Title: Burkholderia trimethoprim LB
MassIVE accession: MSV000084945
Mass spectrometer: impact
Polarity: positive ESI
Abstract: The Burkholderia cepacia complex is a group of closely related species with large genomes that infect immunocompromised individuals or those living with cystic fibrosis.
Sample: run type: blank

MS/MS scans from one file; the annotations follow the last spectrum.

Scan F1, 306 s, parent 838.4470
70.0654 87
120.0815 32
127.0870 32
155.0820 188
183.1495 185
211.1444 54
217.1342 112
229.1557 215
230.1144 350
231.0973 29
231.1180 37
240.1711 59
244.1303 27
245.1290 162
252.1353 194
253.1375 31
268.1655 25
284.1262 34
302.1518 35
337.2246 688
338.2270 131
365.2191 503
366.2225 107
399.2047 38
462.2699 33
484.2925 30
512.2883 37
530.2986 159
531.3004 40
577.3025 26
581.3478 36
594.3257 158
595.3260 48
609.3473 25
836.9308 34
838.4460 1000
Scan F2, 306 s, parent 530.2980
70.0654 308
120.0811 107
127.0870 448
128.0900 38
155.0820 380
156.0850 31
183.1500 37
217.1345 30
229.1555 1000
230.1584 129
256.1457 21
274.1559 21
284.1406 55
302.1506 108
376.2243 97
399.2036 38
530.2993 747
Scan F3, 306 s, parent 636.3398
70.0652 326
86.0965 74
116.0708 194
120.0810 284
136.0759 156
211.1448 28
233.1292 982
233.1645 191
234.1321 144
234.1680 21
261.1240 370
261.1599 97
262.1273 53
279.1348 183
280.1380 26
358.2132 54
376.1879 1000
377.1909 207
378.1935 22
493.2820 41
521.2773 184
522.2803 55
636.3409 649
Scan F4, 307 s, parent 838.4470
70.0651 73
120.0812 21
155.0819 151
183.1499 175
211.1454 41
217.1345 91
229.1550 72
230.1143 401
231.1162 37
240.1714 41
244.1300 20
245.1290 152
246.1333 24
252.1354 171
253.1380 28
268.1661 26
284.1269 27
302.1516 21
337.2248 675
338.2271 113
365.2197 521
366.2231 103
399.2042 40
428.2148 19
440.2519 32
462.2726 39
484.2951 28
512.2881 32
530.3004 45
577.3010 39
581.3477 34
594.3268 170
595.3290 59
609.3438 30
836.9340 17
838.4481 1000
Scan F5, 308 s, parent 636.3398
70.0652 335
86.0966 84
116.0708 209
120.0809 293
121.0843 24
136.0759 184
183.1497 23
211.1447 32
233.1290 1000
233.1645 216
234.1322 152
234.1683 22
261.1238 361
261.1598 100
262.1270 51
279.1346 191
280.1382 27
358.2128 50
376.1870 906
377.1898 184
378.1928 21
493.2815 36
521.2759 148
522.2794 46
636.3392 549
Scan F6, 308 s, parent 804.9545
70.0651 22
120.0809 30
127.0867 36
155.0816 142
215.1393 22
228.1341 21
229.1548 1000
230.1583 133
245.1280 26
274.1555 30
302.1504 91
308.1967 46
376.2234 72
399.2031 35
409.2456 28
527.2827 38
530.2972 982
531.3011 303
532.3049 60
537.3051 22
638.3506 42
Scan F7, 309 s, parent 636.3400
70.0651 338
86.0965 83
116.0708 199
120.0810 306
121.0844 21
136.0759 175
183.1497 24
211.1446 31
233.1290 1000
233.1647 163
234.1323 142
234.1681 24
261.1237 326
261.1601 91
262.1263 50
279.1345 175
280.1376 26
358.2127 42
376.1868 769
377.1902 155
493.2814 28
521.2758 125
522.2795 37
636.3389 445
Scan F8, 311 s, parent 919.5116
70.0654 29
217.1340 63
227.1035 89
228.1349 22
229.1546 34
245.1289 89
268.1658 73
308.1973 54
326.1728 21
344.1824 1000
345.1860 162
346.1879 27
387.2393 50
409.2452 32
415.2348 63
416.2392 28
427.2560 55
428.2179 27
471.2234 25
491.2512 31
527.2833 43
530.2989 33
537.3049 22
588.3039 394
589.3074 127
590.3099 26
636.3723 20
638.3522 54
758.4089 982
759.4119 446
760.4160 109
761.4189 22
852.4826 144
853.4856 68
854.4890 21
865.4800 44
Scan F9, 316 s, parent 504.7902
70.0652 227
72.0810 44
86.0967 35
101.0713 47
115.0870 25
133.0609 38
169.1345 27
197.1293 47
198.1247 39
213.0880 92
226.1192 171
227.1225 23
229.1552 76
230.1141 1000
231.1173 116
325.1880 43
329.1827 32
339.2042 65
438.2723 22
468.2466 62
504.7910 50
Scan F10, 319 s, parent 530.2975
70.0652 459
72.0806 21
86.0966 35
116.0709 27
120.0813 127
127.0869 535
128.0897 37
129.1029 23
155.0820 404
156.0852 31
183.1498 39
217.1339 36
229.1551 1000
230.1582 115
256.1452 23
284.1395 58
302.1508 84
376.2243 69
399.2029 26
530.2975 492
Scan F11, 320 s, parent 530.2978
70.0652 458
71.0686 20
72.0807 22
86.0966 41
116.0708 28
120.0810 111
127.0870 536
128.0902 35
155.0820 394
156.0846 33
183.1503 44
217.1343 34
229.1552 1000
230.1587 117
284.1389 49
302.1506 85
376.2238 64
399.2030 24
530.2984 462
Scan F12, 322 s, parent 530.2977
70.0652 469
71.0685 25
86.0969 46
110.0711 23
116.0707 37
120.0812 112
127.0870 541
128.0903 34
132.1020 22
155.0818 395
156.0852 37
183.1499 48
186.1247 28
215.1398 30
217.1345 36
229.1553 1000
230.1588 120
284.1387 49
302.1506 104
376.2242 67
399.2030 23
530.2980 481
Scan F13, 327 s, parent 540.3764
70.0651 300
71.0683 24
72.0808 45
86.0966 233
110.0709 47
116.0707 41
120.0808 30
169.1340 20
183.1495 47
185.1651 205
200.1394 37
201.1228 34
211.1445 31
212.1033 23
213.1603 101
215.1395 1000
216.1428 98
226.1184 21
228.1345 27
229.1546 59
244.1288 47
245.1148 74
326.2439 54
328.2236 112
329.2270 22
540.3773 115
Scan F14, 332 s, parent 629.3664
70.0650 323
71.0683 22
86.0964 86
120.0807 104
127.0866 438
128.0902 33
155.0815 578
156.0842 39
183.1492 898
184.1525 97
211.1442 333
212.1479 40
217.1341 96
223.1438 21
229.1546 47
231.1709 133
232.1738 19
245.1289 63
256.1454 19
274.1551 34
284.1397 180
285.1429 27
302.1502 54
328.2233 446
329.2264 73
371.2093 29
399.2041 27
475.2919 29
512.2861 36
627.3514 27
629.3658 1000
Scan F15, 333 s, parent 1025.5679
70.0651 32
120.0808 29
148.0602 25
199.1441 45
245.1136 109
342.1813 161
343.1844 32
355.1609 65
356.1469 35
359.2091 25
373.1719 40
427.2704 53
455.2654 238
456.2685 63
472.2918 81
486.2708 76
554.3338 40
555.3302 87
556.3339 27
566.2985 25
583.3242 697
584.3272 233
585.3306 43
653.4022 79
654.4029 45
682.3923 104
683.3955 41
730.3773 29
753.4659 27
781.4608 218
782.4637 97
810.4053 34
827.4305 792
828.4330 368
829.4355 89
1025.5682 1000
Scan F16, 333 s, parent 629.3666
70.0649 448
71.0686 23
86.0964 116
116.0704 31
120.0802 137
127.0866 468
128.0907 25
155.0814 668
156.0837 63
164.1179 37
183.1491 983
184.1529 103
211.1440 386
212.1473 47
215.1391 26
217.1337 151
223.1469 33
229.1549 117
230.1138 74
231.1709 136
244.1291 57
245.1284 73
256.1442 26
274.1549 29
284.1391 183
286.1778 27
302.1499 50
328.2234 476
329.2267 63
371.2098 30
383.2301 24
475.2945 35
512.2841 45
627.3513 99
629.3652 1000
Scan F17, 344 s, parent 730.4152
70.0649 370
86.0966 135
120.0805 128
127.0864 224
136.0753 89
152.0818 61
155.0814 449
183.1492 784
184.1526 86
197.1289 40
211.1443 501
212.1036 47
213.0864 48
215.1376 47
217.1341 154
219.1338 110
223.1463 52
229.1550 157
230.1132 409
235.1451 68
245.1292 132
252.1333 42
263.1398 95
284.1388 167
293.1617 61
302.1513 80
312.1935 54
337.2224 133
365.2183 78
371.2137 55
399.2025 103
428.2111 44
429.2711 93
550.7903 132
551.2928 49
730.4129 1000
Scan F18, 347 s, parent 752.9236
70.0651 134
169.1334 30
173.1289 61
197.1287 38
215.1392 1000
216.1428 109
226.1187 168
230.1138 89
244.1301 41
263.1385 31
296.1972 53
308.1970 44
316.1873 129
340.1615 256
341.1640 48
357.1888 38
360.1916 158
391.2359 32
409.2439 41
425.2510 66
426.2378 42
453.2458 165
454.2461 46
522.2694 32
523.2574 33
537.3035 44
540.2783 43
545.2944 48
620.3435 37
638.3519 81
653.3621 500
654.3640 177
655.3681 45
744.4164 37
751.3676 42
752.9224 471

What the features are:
F1 (838.4470): Likely formula C41H59N9O10 ([M+H]+, ion C41H60N9O10+).
Possible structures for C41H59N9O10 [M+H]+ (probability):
CCC(C)C(NC(=O)C1CCCN1C(=O)CNC(=O)C1CCCN1C(=O)C(Cc1ccccc1)NC(=O)C1CCCN1)C(=O)N1CCCC1C(=O)NC(CC(N)=O)C(=O)O: 0.43
CC(C)CC(NC(=O)C1CCCN1C(=O)CNC(=O)C1CCCN1C(=O)C(Cc1ccccc1)NC(=O)C1CCCN1)C(=O)N1CCCC1C(=O)NC(CC(N)=O)C(=O)O (in silico): 0.03
none of these: 0.54
Annotated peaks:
70.0654: C4H8N+
127.0870: C6H11N2O+
155.0820: C7H11N2O2+
211.1444: C11H19N2O2+
217.1342: C13H17N2O+
231.0973: C9H15N2O5+
240.1711: C12H22N3O2+
245.1290: C14H17N2O2+
252.1353: C14H20O4+•
284.1262: C13H14N7O+
399.2047: C22H23N8+
838.4460: C41H60N9O10+ precursor
F2 (530.2980): Likely formula C27H39N5O6 ([M+H]+, ion C27H40N5O6+). Class: Polypeptides. (p = 1.00).
Possible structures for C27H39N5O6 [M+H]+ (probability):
CCC(C)C(NC(=O)C1CCCN1C(=O)C(Cc1ccccc1)NC(=O)C1CCCN1C(=O)CN)C(=O)O: 0.49
CC(C)CC(NC(=O)C1CCCN1C(=O)C(Cc1ccccc1)NC(=O)C1CCCN1C(=O)CN)C(=O)O: 0.21
none of these: 0.30
Annotated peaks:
70.0654: C4H8N+
127.0870: C6H11N2O+
155.0820: C7H11N2O2+
229.1555: C11H21N2O3+
302.1506: C16H20N3O3+
530.2993: C27H40N5O6+ precursor
F3 (636.3398): Likely formula C34H45N5O7 ([M+H]+, ion C34H46N5O7+). (p = 0.97).
Possible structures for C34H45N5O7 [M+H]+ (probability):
CCC(C)C(NC(=O)C(N)Cc1ccccc1)C(=O)N1CCCC1C(=O)NC(Cc1ccc(O)cc1)C(=O)N1CCCC1C(=O)O (in silico): 0.07
CC(C)CC(NC(=O)C(N)Cc1ccccc1)C(=O)N1CCCC1C(=O)NC(Cc1ccc(O)cc1)C(=O)N1CCCC1C(=O)O (in silico): 0.03
none of these: 0.90
Annotated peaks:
70.0652: C4H8N+
86.0965: C5H12N+
116.0708: C5H10NO2+
136.0759: C8H10NO+
233.1292: C13H17N2O2+
233.1645: C14H21N2O+
261.1240: C14H17N2O3+
261.1599: C15H21N2O2+
279.1348: C14H19N2O4+
358.2132: C20H28N3O3+
636.3409: C34H46N5O7+ precursor
F4 (838.4470): Likely formula C41H59N9O10 ([M+H]+, ion C41H60N9O10+). (p = 0.90).
Possible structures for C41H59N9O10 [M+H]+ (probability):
CCC(C)C(NC(=O)C1CCCN1C(=O)CNC(=O)C1CCCN1C(=O)C(Cc1ccccc1)NC(=O)C1CCCN1)C(=O)N1CCCC1C(=O)NC(CC(N)=O)C(=O)O: 0.43
CC(C)CC(NC(=O)C1CCCN1C(=O)CNC(=O)C1CCCN1C(=O)C(Cc1ccccc1)NC(=O)C1CCCN1)C(=O)N1CCCC1C(=O)NC(CC(N)=O)C(=O)O (in silico): 0.03
none of these: 0.54
Annotated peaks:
70.0651: C4H8N+
155.0819: C7H11N2O2+
229.1550: C11H21N2O3+
240.1714: C12H22N3O2+
245.1290: C14H17N2O2+
252.1354: C14H20O4+•
484.2951: C31H38N3O2+
838.4481: C41H60N9O10+ precursor
F5 (636.3398): Likely formula C34H45N5O7 ([M+H]+, ion C34H46N5O7+).
Possible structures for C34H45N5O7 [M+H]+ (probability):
CCC(C)C(NC(=O)C(N)Cc1ccccc1)C(=O)N1CCCC1C(=O)NC(Cc1ccc(O)cc1)C(=O)N1CCCC1C(=O)O (in silico): 0.07
CC(C)CC(NC(=O)C(N)Cc1ccccc1)C(=O)N1CCCC1C(=O)NC(Cc1ccc(O)cc1)C(=O)N1CCCC1C(=O)O (in silico): 0.03
none of these: 0.90
Annotated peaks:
70.0652: C4H8N+
86.0966: C5H12N+
116.0708: C5H10NO2+
136.0759: C8H10NO+
233.1290: C13H17N2O2+
233.1645: C14H21N2O+
261.1238: C14H17N2O3+
261.1598: C15H21N2O2+
279.1346: C14H19N2O4+
358.2128: C20H28N3O3+
376.1870: C19H26N3O5+
521.2759: C29H37N4O5+
636.3392: C34H46N5O7+ precursor
F6 (804.9545): Unassigned.
F7 (636.3400): Likely formula C34H45N5O7 ([M+H]+, ion C34H46N5O7+). (p = 0.97).
Possible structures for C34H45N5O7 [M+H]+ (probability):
CCC(C)C(NC(=O)C(N)Cc1ccccc1)C(=O)N1CCCC1C(=O)NC(Cc1ccc(O)cc1)C(=O)N1CCCC1C(=O)O (in silico): 0.07
CC(C)CC(NC(=O)C(N)Cc1ccccc1)C(=O)N1CCCC1C(=O)NC(Cc1ccc(O)cc1)C(=O)N1CCCC1C(=O)O (in silico): 0.03
none of these: 0.90
Annotated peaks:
70.0651: C4H8N+
86.0965: C5H12N+
116.0708: C5H10NO2+
136.0759: C8H10NO+
233.1290: C13H17N2O2+
233.1647: C14H21N2O+
261.1237: C14H17N2O3+
261.1601: C15H21N2O2+
279.1345: C14H19N2O4+
358.2127: C20H28N3O3+
376.1868: C19H26N3O5+
521.2758: C29H37N4O5+
636.3389: C34H46N5O7+ precursor
F8 (919.5116): Not annotated.
F9 (504.7902): No confident match or formula.
F10 (530.2975): Likely formula C27H39N5O6 ([M+H]+, ion C27H40N5O6+). Class: Polypeptides. (p = 1.00).
Possible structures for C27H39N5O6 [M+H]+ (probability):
CCC(C)C(NC(=O)C1CCCN1C(=O)C(Cc1ccccc1)NC(=O)C1CCCN1C(=O)CN)C(=O)O: 0.49
CC(C)CC(NC(=O)C1CCCN1C(=O)C(Cc1ccccc1)NC(=O)C1CCCN1C(=O)CN)C(=O)O: 0.21
none of these: 0.30
Annotated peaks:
70.0652: C4H8N+
127.0869: C6H11N2O+
155.0820: C7H11N2O2+
229.1551: C11H21N2O3+
284.1395: C16H18N3O2+
530.2975: C27H40N5O6+ precursor
F11 (530.2978): Likely formula C27H39N5O6 ([M+H]+, ion C27H40N5O6+). Class: Polypeptides. (p = 1.00).
Possible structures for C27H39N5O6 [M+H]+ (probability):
CCC(C)C(NC(=O)C1CCCN1C(=O)C(Cc1ccccc1)NC(=O)C1CCCN1C(=O)CN)C(=O)O: 0.49
CC(C)CC(NC(=O)C1CCCN1C(=O)C(Cc1ccccc1)NC(=O)C1CCCN1C(=O)CN)C(=O)O: 0.21
none of these: 0.30
Annotated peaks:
70.0652: C4H8N+
86.0966: C5H12N+
127.0870: C6H11N2O+
155.0820: C7H11N2O2+
229.1552: C11H21N2O3+
284.1389: C16H18N3O2+
302.1506: C16H20N3O3+
376.2238: C20H30N3O4+
530.2984: C27H40N5O6+ precursor
F12 (530.2977): Likely formula C27H39N5O6 ([M+H]+, ion C27H40N5O6+). Class: Polypeptides. (p = 1.00).
Possible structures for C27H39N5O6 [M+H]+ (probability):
CCC(C)C(NC(=O)C1CCCN1C(=O)C(Cc1ccccc1)NC(=O)C1CCCN1C(=O)CN)C(=O)O: 0.49
CC(C)CC(NC(=O)C1CCCN1C(=O)C(Cc1ccccc1)NC(=O)C1CCCN1C(=O)CN)C(=O)O: 0.21
none of these: 0.30
Annotated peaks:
70.0652: C4H8N+
86.0969: C5H12N+
127.0870: C6H11N2O+
155.0818: C7H11N2O2+
229.1553: C11H21N2O3+
284.1387: C16H18N3O2+
302.1506: C16H20N3O3+
530.2980: C27H40N5O6+ precursor
F13 (540.3764): Likely formula C27H49N5O6 ([M+H]+, ion C27H50N5O6+). Class: Polypeptides. (p = 0.97).
Annotated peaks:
70.0651: C4H8N+
72.0808: C4H10N+
86.0966: C5H12N+
110.0709: C5H8N3+
116.0707: C5H10NO2+
185.1651: C10H21N2O+
213.1603: C11H21N2O2+
215.1395: C10H19N2O3+
229.1546: C11H21N2O3+
244.1288: C10H18N3O4+
326.2439: C17H32N3O3+
328.2236: C16H30N3O4+
540.3773: C27H50N5O6+ precursor
F14 (629.3664): Likely formula C32H48N6O7 ([M+H]+, ion C32H49N6O7+). Class: Polypeptides.
Possible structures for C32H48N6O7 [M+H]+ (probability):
CCC(C)C(NC(=O)C1CCCN1C(=O)C(Cc1ccccc1)NC(=O)C1CCCN1C(=O)CN)C(=O)NC(C(=O)O)C(C)C: 0.44
CC(C)CC(NC(=O)C1CCCN1C(=O)C(Cc1ccccc1)NC(=O)C1CCCN1C(=O)CN)C(=O)NC(C(=O)O)C(C)C (in silico): 0.07
none of these: 0.49
Annotated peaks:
70.0650: C4H8N+
86.0964: C5H12N+
127.0866: C6H11N2O+
155.0815: C7H11N2O2+
211.1442: C11H19N2O2+
217.1341: C13H17N2O+
229.1546: C11H21N2O3+
231.1709: C11H23N2O3+
245.1289: C14H17N2O2+
284.1397: C16H18N3O2+
302.1502: C16H20N3O3+
328.2233: C16H30N3O4+
629.3658: C32H49N6O7+ precursor
F15 (1025.5679): Unknown.
F16 (629.3666): Likely formula C32H48N6O7 ([M+H]+, ion C32H49N6O7+). Class: Polypeptides.
Possible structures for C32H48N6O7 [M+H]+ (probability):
CCC(C)C(NC(=O)C1CCCN1C(=O)C(Cc1ccccc1)NC(=O)C1CCCN1C(=O)CN)C(=O)NC(C(=O)O)C(C)C: 0.44
CC(C)CC(NC(=O)C1CCCN1C(=O)C(Cc1ccccc1)NC(=O)C1CCCN1C(=O)CN)C(=O)NC(C(=O)O)C(C)C (in silico): 0.07
none of these: 0.49
Annotated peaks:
70.0649: C4H8N+
86.0964: C5H12N+
127.0866: C6H11N2O+
155.0814: C7H11N2O2+
211.1440: C11H19N2O2+
217.1337: C13H17N2O+
229.1549: C11H21N2O3+
230.1138: C9H16N3O4+
231.1709: C11H23N2O3+
244.1291: C10H18N3O4+
245.1284: C14H17N2O2+
284.1391: C16H18N3O2+
302.1499: C16H20N3O3+
328.2234: C16H30N3O4+
629.3652: C32H49N6O7+ precursor
F17 (730.4152): Likely formula C36H55N7O9 ([M+H]+, ion C36H56N7O9+). (p = 0.92).
Annotated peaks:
70.0649: C4H8N+
86.0966: C5H12N+
127.0864: C6H11N2O+
136.0753: C8H10NO+
152.0818: C7H10N3O+
155.0814: C7H11N2O2+
197.1289: C10H17N2O2+
211.1443: C11H19N2O2+
212.1036: C9H14N3O3+
213.0864: C9H13N2O4+
217.1341: C13H17N2O+
219.1338: C9H19N2O4+
229.1550: C11H21N2O3+
230.1132: C9H16N3O4+
245.1292: C14H17N2O2+
252.1333: C12H18N3O3+
263.1398: C14H19N2O3+
284.1388: C16H18N3O2+
312.1935: C16H22N7+
371.2137: C13H31N4O8+
428.2111: C13H30N7O9+
429.2711: C20H37N4O6+
730.4129: C36H56N7O9+ precursor
F18 (752.9236): Unassigned.
